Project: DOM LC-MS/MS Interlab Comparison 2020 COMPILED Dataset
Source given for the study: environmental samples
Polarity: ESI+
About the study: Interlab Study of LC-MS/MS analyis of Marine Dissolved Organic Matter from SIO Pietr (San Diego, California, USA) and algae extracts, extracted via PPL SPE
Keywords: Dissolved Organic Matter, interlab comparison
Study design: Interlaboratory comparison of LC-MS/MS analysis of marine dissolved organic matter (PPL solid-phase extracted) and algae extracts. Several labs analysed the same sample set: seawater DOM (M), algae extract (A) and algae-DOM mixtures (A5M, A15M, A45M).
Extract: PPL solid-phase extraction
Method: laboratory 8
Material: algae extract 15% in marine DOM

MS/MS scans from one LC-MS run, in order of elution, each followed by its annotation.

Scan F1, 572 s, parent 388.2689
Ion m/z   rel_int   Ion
74.097    5
81.070    7         C6H9+
93.070    6         C7H9+
95.086    5         C7H11+
97.065    6         C6H9O+
107.086   5         C8H11+
109.101   7         C8H13+
111.081   6         C7H11O+
121.101   8         C9H13+
125.096   6         C8H13O+
133.101   9         C10H13+
147.117   6         C11H15+
153.091   5         C9H13O2+
171.102   6         C9H15O3+
218.272   11
261.185   17        C17H25O2+
271.169   11        C18H23O2+
279.195   28        C17H27O3+
289.179   63        C18H25O3+
293.211   10        C18H29O3+
303.196   5         C19H27O3+
307.190   100       C18H27O4+
321.206   40        C19H29O4+
339.217   19        C19H31O5+
347.183   7
353.232   8
357.227   7         C19H33O6+
371.242   7         C20H35O6+
Call: C20H38NO6+; most likely C20H34O6 as [M+NH4]+. No structure assigned. (p = 0.97)

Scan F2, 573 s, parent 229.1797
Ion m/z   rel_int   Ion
57.071    13        C4H9+
67.055    14        C5H7+
69.071    14        C5H9+
81.070    41        C6H9+
83.086    16        C6H11+
85.065    24        C5H9O+
95.086    100       C7H11+
105.070   14        C8H9+
107.086   14        C8H11+
109.101   34        C8H13+
119.086   23        C9H11+
121.101   13        C9H13+
133.101   24        C10H13+
135.117   22        C10H15+
151.148   75        C11H19+
161.132   35        C12H17+
169.101   18
173.096   13
179.143   35        C12H19O+
183.117   13
187.112   15
188.062   14
197.154   21        C12H21O2+
201.127   32
211.111   18
211.148   13
215.164   60        C12H23O3+
217.153   50
Call: C13H25O3+; most likely C13H24O3 as [M+H]+. No structure assigned. Class: Fatty Acyls. (p = 0.93)

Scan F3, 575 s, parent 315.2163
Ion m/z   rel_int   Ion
67.055    21        C5H7+
81.070    27        C6H9+
83.086    9         C6H11+
93.070    11        C7H9+
95.086    43        C7H11+
107.086   16        C8H11+
109.101   22        C8H13+
111.044   9         C6H7O2+
119.086   13        C9H11+
121.101   34        C9H13+
123.117   8         C9H15+
131.086   13        C10H11+
133.101   9         C10H13+
145.101   11        C11H13+
163.148   10        C12H19+
187.148   88        C14H19+
189.164   29        C14H21+
205.159   62        C14H21O+
207.174   17        C14H23O+
215.143   11        C15H19O+
216.752   16
223.169   10        C14H23O2+
233.154   20        C15H21O2+
237.185   100       C15H25O2+
251.164   28        C15H23O3+
265.180   10        C16H25O3+
269.175   16        C15H25O4+
283.190   23        C16H27O4+
Call: C17H31O5+; most likely C17H30O5 as [M+H]+. No structure assigned. (p = 0.97)

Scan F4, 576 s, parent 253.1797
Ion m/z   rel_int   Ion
57.071    4
81.070    6         C6H9+
83.086    3         C6H11+
93.070    4         C7H9+
95.086    9         C7H11+
97.065    3         C6H9O+
107.086   4         C8H11+
109.101   8         C8H13+
119.086   6         C9H11+
121.101   4         C9H13+
123.081   8         C8H11O+
123.117   4         C9H15+
133.101   8         C10H13+
137.096   4         C9H13O+
147.117   3         C11H15+
151.112   6         C10H15O+
161.132   3         C12H17+
175.148   3
179.143   32        C12H19O+
189.164   12        C14H21+
193.159   11
199.148   4         C15H19+
207.174   13        C14H23O+
217.159   6         C15H21O+
221.153   12
235.169   100       C15H23O2+
253.180   24        precursor
Call: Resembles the [M+H]+ spectrum of Valerenic acid (CC(=CC1CCC(C)C2CCC(C)=C12)C(=O)O, m/z 235.1693); the precursor differs by +H2O. Ion formula C15H25O3+. The link is tentative.

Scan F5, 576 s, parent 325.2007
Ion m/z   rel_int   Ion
57.071    5         C4H9+
153.055   5         C8H9O3+
181.049   4         C9H9O4+
191.107   3
209.117   86        C12H17O3+
237.112   100       C13H17O4+
251.128   3
269.138   31        C14H21O5+
293.174   12        C17H25O4+
325.201   12        precursor
Call: C18H29O5+; most likely C18H28O5 as [M+H]+. No structure assigned. (p = 0.84)

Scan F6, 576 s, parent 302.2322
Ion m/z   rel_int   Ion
133.101   5         C10H13+
189.164   14        C14H21+
199.148   4
207.174   12        C14H23O+
217.158   8         C15H21O+
225.184   3
235.169   100       C15H23O2+
253.180   21        C15H25O3+
267.195   10        C16H27O3+
271.190   37        C15H27O4+
285.206   16        C16H29O4+
Call: Ion formula C16H32NO4+; adduct and structure open. (p = 1.00)

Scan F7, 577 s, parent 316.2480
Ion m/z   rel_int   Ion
81.070    5         C6H9+
85.065    4
95.086    7         C7H11+
99.081    4         C6H11O+
107.086   4
109.101   5         C8H13+
121.101   3
169.105   6
203.180   4         C15H23+
215.110   8
216.249   14
216.262   9
221.190   3
239.200   33        C15H27O2+
249.185   10        C16H25O2+
267.195   100       C16H27O3+
275.162   7
299.221   5         C17H31O4+
Call: C17H34NO4+; most likely C17H30O4 as [M+NH4]+. No structure assigned. (p = 0.96)

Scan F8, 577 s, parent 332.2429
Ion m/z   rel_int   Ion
57.071    27        C4H9+
81.070    23        C6H9+
83.086    14        C6H11+
85.065    40        C5H9O+
95.086    31        C7H11+
107.086   14        C8H11+
109.101   16        C8H13+
113.060   24        C6H9O2+
115.076   16        C6H11O2+
121.101   25        C9H13+
123.117   13        C9H15+
181.158   15        C12H21O+
185.117   28        C10H17O3+
187.148   38        C14H19+
201.148   17        C11H21O3+
205.159   50        C14H21O+
215.143   18        C15H19O+
216.048   16
216.061   61
223.169   33        C14H23O2+
233.153   41        C15H21O2+
237.185   86        C15H25O2+
251.164   79        C15H23O3+
265.180   12        C16H25O3+
269.175   100       C15H25O4+
283.190   99        C16H27O4+
291.192   12
315.216   17
Call: Ion formula C17H34NO5+; adduct and structure open. (p = 1.00)

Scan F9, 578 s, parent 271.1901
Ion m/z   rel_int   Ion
69.070    15        C5H9+
81.071    13        C6H9+
83.086    11        C6H11+
95.086    21        C7H11+
109.101   15        C8H13+
119.086   13        C9H11+
123.081   12        C8H11O+
133.101   16        C10H13+
137.096   12        C9H13O+
147.117   10        C11H15+
151.148   13        C11H19+
161.133   12        C12H17+
175.148   17        C13H19+
189.164   23        C14H21+
193.159   23        C13H21O+
197.133   10
207.174   14        C14H23O+
211.112   14
211.148   16
217.158   10        C15H21O+
221.154   25        C14H21O2+
225.185   11        C14H25O2+
235.169   100       C15H23O2+
239.164   16        C14H23O3+
253.158   11
253.180   42        C15H25O3+
257.174   13        C14H25O4+
271.189   27        precursor
Call: Ion formula C15H27O4+; adduct and structure open. (p = 1.00)

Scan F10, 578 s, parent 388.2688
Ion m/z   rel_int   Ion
115.039   4         C5H7O3+
139.075   3
243.174   5         C17H23O+
261.185   11        C17H25O2+
279.195   6         C17H27O3+
289.180   100       C18H25O3+
307.190   16        C18H27O4+
321.206   35        C19H29O4+
339.216   7
353.233   6         C20H33O5+
Call: C20H38NO6+; most likely C20H34O6 as [M+NH4]+. No structure assigned. (p = 0.97)

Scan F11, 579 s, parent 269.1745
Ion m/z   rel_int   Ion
57.071    21        C4H9+
81.070    8         C6H9+
85.065    8         C5H9O+
95.086    9         C7H11+
107.086   11        C8H11+
109.102   10        C8H13+
121.101   11        C9H13+
125.023   13        C6H5O3+
133.101   11        C10H13+
135.117   10        C10H15+
153.091   12        C9H13O2+
157.050   14        C7H9O4+
181.086   46        C10H13O3+
181.158   9         C12H21O+
191.143   8         C13H19O+
195.138   10        C12H19O2+
209.117   18        C12H17O3+
209.133   7
209.153   12        C13H21O2+
213.112   100       C11H17O4+
216.041   29
219.138   8         C14H19O2+
237.112   13
237.148   16        C14H21O3+
251.165   8         C15H23O3+
251.201   27
255.158   10
269.174   44        precursor
Call: Ion formula C15H25O4+; adduct and structure open. (p = 1.00)

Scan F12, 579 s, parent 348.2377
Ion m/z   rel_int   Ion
69.071    47        C5H9+
83.086    26        C6H11+
97.065    16        C6H9O+
97.102    26        C7H13+
107.086   11        C8H11+
111.081   79        C7H11O+
115.076   7         C6H11O2+
125.060   32        C7H9O2+
125.096   51        C8H13O+
129.091   100       C7H13O2+
135.081   7         C9H11O+
139.075   9         C8H11O2+
143.070   95        C7H11O3+
143.107   20        C8H15O2+
153.091   8         C9H13O2+
157.086   37        C8H13O3+
157.122   21        C9H17O2+
161.081   7         C7H13O4+
175.096   91        C8H15O4+
189.112   73        C9H17O4+
203.128   75        C10H19O4+
207.138   8
249.185   14        C16H25O2+
281.175   8         C16H25O4+
281.211   11
307.188   27
317.196   31        C16H29O6+
331.211   18        C17H31O6+
Call: C17H34NO6+; most likely C17H30O6 as [M+NH4]+. No structure assigned. (p = 0.74)

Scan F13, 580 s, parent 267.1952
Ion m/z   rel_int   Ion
57.034    10        C3H5O+
67.055    6         C5H7+
81.070    13        C6H9+
85.065    7         C5H9O+
93.070    8         C7H9+
95.050    6         C6H7O+
95.086    16        C7H11+
107.086   10        C8H11+
109.102   12        C8H13+
119.086   12        C9H11+
121.101   8         C9H13+
133.101   15        C10H13+
135.117   7         C10H15+
137.096   9         C9H13O+
147.117   9         C11H15+
149.132   7         C11H17+
175.148   7         C13H19+
189.164   19        C14H21+
193.122   6         C12H17O2+
199.148   9
203.179   7         C15H23+
207.174   20        C14H23O+
217.159   14        C15H21O+
235.169   86        C15H23O2+
239.200   31
249.185   25        C16H25O2+
253.180   14
267.195   100       precursor
Call: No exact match. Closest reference: Methyl jasmonate, CCC=CCC1C(=O)CCC1CC(=O)OC ([M+H]+ 225.1485), shifted by +42.0470 (+C3H6). Formula C16H26O3, [M+H]+. The link is tentative. May be an in-source fragment of F7.

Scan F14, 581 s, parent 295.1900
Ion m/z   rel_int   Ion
69.071    6         C5H9+
81.070    6         C6H9+
83.086    5         C6H11+
95.086    8         C7H11+
97.102    5         C7H13+
107.086   6         C8H11+
109.102   13        C8H13+
119.086   5         C9H11+
121.101   7         C9H13+
123.117   6         C9H15+
133.101   6         C10H13+
135.117   6         C10H15+
137.096   5         C9H13O+
147.117   8         C11H15+
149.133   13        C11H17+
151.075   5         C9H11O2+
161.133   5         C12H17+
189.164   10        C14H21+
207.138   14        C13H19O2+
217.159   5         C15H21O+
218.277   6
221.154   4         C14H21O2+
235.169   36        C15H23O2+
259.206   4
263.164   100       C16H23O3+
277.179   5         C17H25O3+
277.216   18
295.190   17        precursor
Call: C17H27O4+; most likely C17H26O4 as [M+H]+. No structure assigned. (p = 0.90)

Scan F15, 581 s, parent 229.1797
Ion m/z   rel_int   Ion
57.071    6         C4H9+
67.055    13        C5H7+
69.071    11        C5H9+
81.070    46        C6H9+
83.086    14        C6H11+
95.086    100       C7H11+
105.070   9         C8H9+
107.086   6         C8H11+
109.102   31        C8H13+
119.086   15        C9H11+
121.101   12        C9H13+
133.101   11        C10H13+
135.117   8         C10H15+
151.148   56        C11H19+
161.132   38        C12H17+
165.164   6         C12H21+
169.101   6
169.159   7         C11H21O+
173.096   6
175.148   11        C13H19+
179.143   54        C12H19O+
187.112   8
197.154   25        C12H21O2+
201.127   10
211.111   8
215.164   14        C12H23O3+
220.947   7
229.180   10        precursor
Call: C13H25O3+; most likely C13H24O3 as [M+H]+. No structure assigned. (p = 0.94)

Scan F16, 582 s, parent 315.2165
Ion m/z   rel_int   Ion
81.070    4
95.086    4         C7H11+
97.065    5         C6H9O+
109.102   3
113.060   5         C6H9O2+
121.101   6         C9H13+
125.060   4
163.148   5         C12H19+
181.159   36        C12H21O+
187.148   4         C14H19+
195.174   4         C13H23O+
205.159   4
215.143   4
223.169   11        C14H23O2+
233.153   5         C15H21O2+
251.164   29        C15H23O3+
255.195   5         C15H27O3+
269.175   100       C15H25O4+
283.190   6         C16H27O4+
Call: C17H31O5+; most likely C17H30O5 as [M+H]+. No structure assigned. (p = 0.94)

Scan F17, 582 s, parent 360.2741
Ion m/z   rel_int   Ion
69.071    11        C5H9+
81.070    19        C6H9+
91.055    8         C7H7+
95.086    20        C7H11+
107.086   8         C8H11+
109.101   25        C8H13+
119.086   9         C9H11+
121.101   12        C9H13+
123.117   12        C9H15+
133.101   9         C10H13+
135.117   13        C10H15+
147.117   8         C11H15+
153.091   10        C9H13O2+
173.133   9         C13H17+
229.195   14        C17H25+
247.206   18        C17H27O+
251.165   8
258.049   15
265.216   31        C17H29O2+
275.201   39        C18H27O2+
279.232   35        C18H31O2+
293.211   100       C18H29O3+
311.185   9
311.222   18        C18H31O4+
319.188   15
325.237   55        C19H33O4+
343.192   8
343.247   22        C19H35O5+
Call: Ion formula C19H38NO5+; adduct and structure open. (p = 1.00)

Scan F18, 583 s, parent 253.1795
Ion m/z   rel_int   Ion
67.055    18        C5H7+
69.071    21        C5H9+
81.070    37        C6H9+
83.086    20        C6H11+
93.070    26        C7H9+
95.086    56        C7H11+
105.070   19        C8H9+
107.086   22        C8H11+
109.102   38        C8H13+
119.086   33        C9H11+
121.101   19        C9H13+
123.081   28        C8H11O+
133.101   26        C10H13+
135.117   16        C10H15+
147.117   23        C11H15+
161.132   22        C12H17+
175.148   100       C13H19+
179.143   28        C12H19O+
189.164   16        C14H21+
193.159   26        C13H21O+
203.143   34        C14H19O+
207.174   20        C14H23O+
217.159   20        C15H21O+
217.852   37
217.865   22
221.153   86        C14H21O2+
235.169   77        C15H23O2+
253.181   64        precursor
Call: Ion formula C15H25O3+; adduct and structure open. (p = 1.00)

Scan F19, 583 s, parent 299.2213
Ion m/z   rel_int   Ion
57.071    4
81.070    11        C6H9+
85.065    7         C5H9O+
93.070    4
95.086    6         C7H11+
99.081    9         C6H11O+
107.086   4         C8H11+
109.065   3
109.101   3
121.101   4
123.081   5         C8H11O+
133.101   3
137.096   7         C9H13O+
203.179   4
217.111   3
221.190   3
231.174   3
239.201   3
249.185   53        C16H25O2+
267.195   100       C16H27O3+
281.211   9         C17H29O3+
Call: C17H31O4+; most likely C17H30O4 as [M+H]+. No structure assigned. (p = 0.98)

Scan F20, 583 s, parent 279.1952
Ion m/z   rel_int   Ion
67.055    7         C5H7+
69.071    7         C5H9+
81.070    17        C6H9+
83.086    7         C6H11+
93.070    8         C7H9+
95.086    20        C7H11+
97.102    8         C7H13+
107.086   10        C8H11+
109.101   14        C8H13+
121.101   14        C9H13+
123.117   7         C9H15+
135.080   7         C9H11O+
135.117   13        C10H15+
145.101   10        C11H13+
149.096   7         C10H13O+
159.117   9         C12H15+
163.112   16        C11H15O+
187.148   7         C14H19+
191.107   9         C12H15O2+
201.164   11        C15H21+
205.123   7         C13H17O2+
205.158   8         C14H21O+
219.174   23        C15H23O+
220.955   7
229.159   15        C16H21O+
247.169   52        C16H23O2+
261.185   10        C17H25O2+
279.195   100       precursor
Call: Ion formula C17H27O3+; adduct and structure open. (p = 1.00)

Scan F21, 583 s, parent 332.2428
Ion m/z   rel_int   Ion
95.086    4
121.101   4         C9H13+
181.159   20        C12H21O+
187.148   4         C14H19+
205.158   3
223.169   9         C14H23O2+
233.154   5         C15H21O2+
251.164   25        C15H23O3+
255.195   4         C15H27O3+
269.175   100       C15H25O4+
283.190   32        C16H27O4+
Call: Ion formula C17H34NO5+; adduct and structure open. (p = 1.00)

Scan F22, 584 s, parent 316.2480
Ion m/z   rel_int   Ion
57.071    3
85.065    7         C5H9O+
137.096   4
239.200   15        C15H27O2+
249.185   24        C16H25O2+
267.195   100       C16H27O3+
270.178   3
281.211   9         C17H29O3+
299.221   3
Call: Ion formula C17H34NO4+; adduct and structure open. (p = 1.00)
